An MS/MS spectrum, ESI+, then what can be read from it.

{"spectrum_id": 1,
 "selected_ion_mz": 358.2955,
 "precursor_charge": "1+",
 "ms2": {"85.029": [1.000, "C4H5O2+"], "358.296": [0.330, "C20H40NO4+ precursor"], "84.081": [0.266, "C5H10N+"], "109.101": [0.203, "C8H13+"], "97.065": [0.201, "C6H9O+"], "99.044": [0.180, "C5H7O2+"], "113.060": [0.170, "C6H9O2+"], "95.085": [0.156, "C7H11+"], "123.117": [0.147, "C9H15+"], "123.081": 0.136, "121.102": 0.129, "69.070": [0.125, "C5H9+"], "60.081": [0.116, "C3H10N+"], "195.139": [0.114, "C12H19O2+"]}}
Annotation: Level 3: CAR 13:0 | C20H39NO4 | [M+H]+. Observed at 276 s.

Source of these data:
Organism: Mus musculus
Acquired on: Q Exactive
Preparation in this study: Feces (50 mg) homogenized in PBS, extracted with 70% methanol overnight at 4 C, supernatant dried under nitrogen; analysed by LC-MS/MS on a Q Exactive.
Treatment: mono-colonized with Prevotella buccae
Material: feces
Project: Mono-Colonized GF Reporter Mice
Repository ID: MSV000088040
